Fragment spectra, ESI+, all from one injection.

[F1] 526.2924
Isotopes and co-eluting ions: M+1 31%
**Dominant (over 50%)** 385.274 [C25H37O3+]
**Major (20 to 50%)** 526.292 [precursor]
**Minor (5 to 20%)** 130.132; 135.124; 177.830; 393.049; 508.810
ID: Level 3: LPE 22:6 | C27H44NO7P | [M+H]+. RT 237 s. Energy setting: 21.

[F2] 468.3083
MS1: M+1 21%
**Dominant (over 50%)** 202.078; 468.309 [precursor]
**Major (20 to 50%)** 104.107 [C5H14NO+]; 184.074 [C5H15NO4P+]; 203.084
**Minor (5 to 20%)** 63.939; 134.065; 242.291; 408.788
ID: Lipid: LPC 14:0 (C22H46NO7P, [M+H]+). The spectrum gives chain length, not branching or attachment site. RT 238 s. Energy setting: 21.

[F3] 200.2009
**Dominant (over 50%)** 200.201 [precursor]
**Major (20 to 50%)** 140.144 [C9H18N+]
**Trace (up to 5%)** 55.036; 67.048; 71.080; 74.096 [C4H12N+]; 77.050; 102.092 [C5H12NO+]
ID: Ion C12H26NO+, likely [M+H]+ of C12H25NO; structure open. RT 246 s. Energy setting: 21.

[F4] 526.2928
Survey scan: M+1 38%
**Dominant (over 50%)** 385.274 [C25H37O3+]; 526.292 [precursor]
**Minor (5 to 20%)** 75.891; 76.054; 133.899; 150.148; 203.085 [C16H11+]; 327.201; 352.123; 453.927
ID: Lipid: LPE 22:6 (C27H44NO7P, [M+H]+). RT 247 s. Energy setting: 21.

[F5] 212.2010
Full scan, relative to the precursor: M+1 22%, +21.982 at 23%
**Dominant (over 50%)** 212.201 [precursor]
**Major (20 to 50%)** 140.143 [C9H18N+]
**Minor (5 to 20%)** 154.159 [C10H20N+]; 202.090
**Trace (up to 5%)** 62.913; 72.081 [C4H10N+]; 86.096 [C5H12N+]
ID: The ion is C13H26NO+. RT 249 s. Energy setting: 21.

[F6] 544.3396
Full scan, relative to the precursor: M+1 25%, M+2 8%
**Dominant (over 50%)** 184.073 [C5H15NO4P+]; 544.339 [precursor]
**Trace (up to 5%)** 58.954; 80.948; 105.070; 137.000; 421.205; 464.302; 466.942; 520.233; 542.107
ID: The ion is C28H51NO7P+. Class: Glycerophospholipids. RT 250 s. Energy setting: 21.

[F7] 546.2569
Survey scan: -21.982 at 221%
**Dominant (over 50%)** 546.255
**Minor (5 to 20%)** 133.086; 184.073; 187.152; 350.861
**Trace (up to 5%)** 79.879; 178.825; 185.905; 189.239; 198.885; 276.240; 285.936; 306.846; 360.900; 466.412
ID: No annotation. RT 252 s. Energy setting: 21.

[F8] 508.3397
**Dominant (over 50%)** 184.073 [C5H15NO4P+]; 508.339 [precursor]
**Minor (5 to 20%)** 91.894; 306.316 [C21H40N+]; 366.200; 438.238; 476.994
ID: The ion is C25H51NO7P+. Class: Glycerophospholipids. RT 252 s. Energy setting: 21.

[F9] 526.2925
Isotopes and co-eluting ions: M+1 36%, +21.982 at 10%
**Dominant (over 50%)** 385.274 [C25H37O3+]; 526.293 [precursor]
**Minor (5 to 20%)** 107.086 [C8H11+]; 133.086
**Trace (up to 5%)** 80.083; 95.125; 179.106
ID: Fragments are those of a lysophosphatidylethanolamine. Mass fits LPE 22:6, C27H44NO7P, as [M+H]+. RT 255 s. Energy setting: 21.

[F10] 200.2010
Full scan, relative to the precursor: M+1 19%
**Dominant (over 50%)** 200.201 [precursor]
**Major (20 to 50%)** 140.143 [C9H18N+]
**Trace (up to 5%)** 46.916; 54.955; 74.096 [C4H12N+]; 100.076 [C5H10NO+]; 150.189
ID: The ion is C12H26NO+. RT 255 s. Energy setting: 21.

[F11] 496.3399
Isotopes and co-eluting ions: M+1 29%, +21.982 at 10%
**Dominant (over 50%)** 184.073 [C5H15NO4P+]; 496.340 [precursor]
**Trace (up to 5%)** 101.982; 104.107; 202.090; 347.976; 380.002; 384.325
ID: lysophosphatidylcholine; LPC 16:0; C24H50NO7P; [M+H]+. Branching and the place of the chain on the backbone are not determined. RT 257 s. Energy setting: 21.

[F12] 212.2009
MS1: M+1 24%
**Dominant (over 50%)** 212.201 [precursor]
**Minor (5 to 20%)** 112.112 [C7H14N+]; 140.143 [C9H18N+]
**Trace (up to 5%)** 72.081 [C4H10N+]; 88.004; 102.856; 154.159 [C10H20N+]
ID: The ion is C13H26NO+. RT 258 s. Energy setting: 21.

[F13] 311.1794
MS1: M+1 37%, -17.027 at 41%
**Dominant (over 50%)** 105.070 [C8H9+]; 311.180 [precursor]
**Major (20 to 50%)** 91.054 [C7H7+]; 193.101 [C15H13+]
**Minor (5 to 20%)** 95.086 [C7H11+]; 105.964; 187.025; 205.102 [C16H13+]; 207.117 [C16H15+]; 207.183; 233.132 [C18H17+]; 255.124
ID: Level 4: C24H23+. RT 259 s. Energy setting: 21.

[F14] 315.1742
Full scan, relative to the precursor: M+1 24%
**Dominant (over 50%)** 117.070 [C9H9+]
**Minor (5 to 20%)** 91.054 [C7H7+]; 203.085 [C16H11+]; 301.060; 315.174 [precursor]
**Trace (up to 5%)** 195.117
ID: Ion formula probably C23H23O+. RT 261 s. Energy setting: 21.

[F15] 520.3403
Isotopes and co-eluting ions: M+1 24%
**Dominant (over 50%)** 184.073 [C5H15NO4P+]; 520.339 [precursor]
**Minor (5 to 20%)** 104.107 [C5H14NO+]; 147.884; 334.172; 459.367
**Trace (up to 5%)** 243.242; 299.725
ID: lysophosphatidylcholine; LPC 18:2; C26H50NO7P; [M+H]+. RT 261 s. Energy setting: 21.

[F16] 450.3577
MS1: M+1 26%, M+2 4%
**Dominant (over 50%)** 60.081 [C3H10N+]
**Minor (5 to 20%)** 149.023 [C8H5O3+]; 391.284 [C24H39O4+]; 450.358 [precursor]
**Trace (up to 5%)** 52.044; 218.067; 375.678; 397.455
ID: The ion is C27H48NO4+. RT 262 s. Energy setting: 21.

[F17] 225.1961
**Dominant (over 50%)** 225.196 [precursor]
**Minor (5 to 20%)** 100.112 [C6H14N+]
**Trace (up to 5%)** 56.921; 67.912; 83.086 [C6H11+]; 95.086 [C7H11+]; 102.128 [C6H16N+]; 217.982
ID: The ion is C13H25N2O+. RT 265 s. Energy setting: 21.

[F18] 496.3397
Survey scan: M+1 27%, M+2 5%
**Dominant (over 50%)** 184.073 [C5H15NO4P+]; 496.339 [precursor]
**Minor (5 to 20%)** 104.107 [C5H14NO+]
**Trace (up to 5%)** 478.330
ID: Fragments are those of a lysophosphatidylcholine. Mass fits LPC 16:0, C24H50NO7P, as [M+H]+. RT 266 s. Energy setting: 21.

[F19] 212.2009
**Dominant (over 50%)** 212.201 [precursor]
**Major (20 to 50%)** 140.143 [C9H18N+]
**Minor (5 to 20%)** 154.159 [C10H20N+]; 203.086
**Trace (up to 5%)** 72.081 [C4H10N+]; 81.995; 100.112 [C6H14N+]; 112.112 [C7H14N+]; 115.962; 119.975; 152.144 [C10H18N+]; 170.154 [C10H20NO+]; 173.793; 182.030; 188.812; 202.067
ID: The ion is C13H26NO+. RT 268 s. Energy setting: 21.

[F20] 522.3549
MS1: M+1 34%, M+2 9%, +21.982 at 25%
**Dominant (over 50%)** 184.073 [C5H15NO4P+]; 522.355 [precursor]
**Trace (up to 5%)** 504.344
ID: The ion is C26H53NO7P+. Class: Glycerophospholipids. RT 269 s. Energy setting: 21.

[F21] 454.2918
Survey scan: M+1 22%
**Dominant (over 50%)** 313.274 [C19H37O3+]; 454.294 [precursor]
**Minor (5 to 20%)** 62.060 [C2H8NO+]; 239.156; 321.286; 412.275; 436.286
ID: lysophosphatidylethanolamine; LPE 16:0; C21H44NO7P; [M+H]+. The spectrum gives chain length, not branching or attachment site. RT 269 s. Energy setting: 21.

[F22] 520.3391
**Dominant (over 50%)** 184.073 [C5H15NO4P+]; 520.340 [precursor]
**Major (20 to 50%)** 104.107 [C5H14NO+]; 203.085 [C16H11+]
**Minor (5 to 20%)** 90.082; 101.128; 102.128 [C6H16N+]; 104.103; 173.980 [CH5NO7P+]; 234.752; 502.329 [C26H49NO6P+]; 508.406
ID: Fragments are those of a lysophosphatidylcholine. Mass fits LPC 18:2, C26H50NO7P, as [M+H]+. Double-bond position and branching are not determined. RT 270 s. Energy setting: 21.

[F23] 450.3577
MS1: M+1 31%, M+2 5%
**Dominant (over 50%)** 60.081 [C3H10N+]
**Minor (5 to 20%)** 391.284 [C24H39O4+]; 450.358 [precursor]
**Trace (up to 5%)** 74.096; 149.023 [C8H5O3+]; 433.214
ID: The ion is C27H48NO4+. RT 270 s. Energy setting: 21.

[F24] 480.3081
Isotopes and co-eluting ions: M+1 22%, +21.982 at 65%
**Dominant (over 50%)** 339.289 [C21H39O3+]
**Major (20 to 50%)** 480.308 [precursor]
**Minor (5 to 20%)** 203.086 [C16H11+]
**Trace (up to 5%)** 74.096; 139.947; 396.810; 396.845; 458.034
ID: Level 3: LPE 18:1 | C23H46NO7P | [M+H]+. RT 271 s. Energy setting: 21.

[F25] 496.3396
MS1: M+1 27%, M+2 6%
**Dominant (over 50%)** 104.107 [C5H14NO+]; 184.073 [C5H15NO4P+]
**Major (20 to 50%)** 185.077; 186.078; 203.085; 437.204; 480.337
**Minor (5 to 20%)** 69.068; 72.901; 75.946; 105.110; 117.024; 186.033; 219.888; 328.292
ID: lysophosphatidylcholine; LPC 16:0; C24H50NO7P; [M+H]+. Branching and the place of the chain on the backbone are not determined. RT 271 s. Energy setting: 21.

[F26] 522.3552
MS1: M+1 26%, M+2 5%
**Dominant (over 50%)** 184.073 [C5H15NO4P+]
**Major (20 to 50%)** 185.077; 339.289 [C21H39O3+]
**Minor (5 to 20%)** 77.941; 86.097 [C5H12N+]; 98.893; 104.025; 115.864; 116.863; 122.106; 143.994; 186.078; 244.889; 314.848; 481.231; 508.281
ID: The ion is C26H53NO7P+. Class: Glycerophospholipids. RT 272 s. Energy setting: 21.

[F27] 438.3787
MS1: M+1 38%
**Dominant (over 50%)** 133.086; 239.148 [C10H23O6+]; 421.352 [C23H49O6+]; 438.378 [precursor]
**Major (20 to 50%)** 71.086 [C5H11+]; 89.060; 139.953; 308.778
ID: Ion C23H52NO6+, likely [M+NH4]+ of C23H48O6; structure open. Class: Organooxygen compounds. RT 273 s. Energy setting: 21.
Possible structures for C23H48O6 [M+NH4]+ (probability): 2-[2-[2-[2-(2-tridecoxyethoxy)ethoxy]ethoxy]ethoxy]ethanol, CCCCCCCCCCCCCOCCOCCOCCOCCOCCO, p=16%; CCCCCCCCCCCC(C)OCCOCCOCCOCCOCCO (in silico), p=8%; CC(C)CC(C)CCCC(C)CCOCCOCCOCCOCCOCCO, p=3%; none of these, p=73%

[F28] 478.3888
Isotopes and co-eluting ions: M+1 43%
**Dominant (over 50%)** 88.112 [C5H14N+]
**Minor (5 to 20%)** 203.086; 478.391 [precursor]
**Trace (up to 5%)** 71.086 [C5H11+]; 88.043; 89.060; 188.875; 305.166; 337.274
ID: Ion formula probably C29H52NO4+. RT 274 s. Energy setting: 21.

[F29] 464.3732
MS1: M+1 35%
**Dominant (over 50%)** 74.096 [C4H12N+]
**Minor (5 to 20%)** 203.085; 464.372 [precursor]
**Trace (up to 5%)** 57.070; 74.901; 76.971; 88.112; 116.050; 171.138
ID: Ion formula probably C28H50NO4+. RT 275 s. Energy setting: 21.

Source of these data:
Organism: Homo sapiens; human cytomegalovirus
Acquired on: Thermo Orbitrap Exploris 240
Study design: Human foreskin fibroblasts infected with HCMV were treated with the viral DNA synthesis inhibitor phosphonoacetic acid or water vehicle. The study tests whether late viral gene expression is required for the increase in phosphatidylcholine lipids seen in infection.
Time: 72 hours post infection
Strain: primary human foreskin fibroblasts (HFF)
Dose: 100 ug/mL
Treatment: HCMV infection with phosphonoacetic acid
Method: positive mode, reversed phase C18
Material: cultured primary fibroblast cells
Title: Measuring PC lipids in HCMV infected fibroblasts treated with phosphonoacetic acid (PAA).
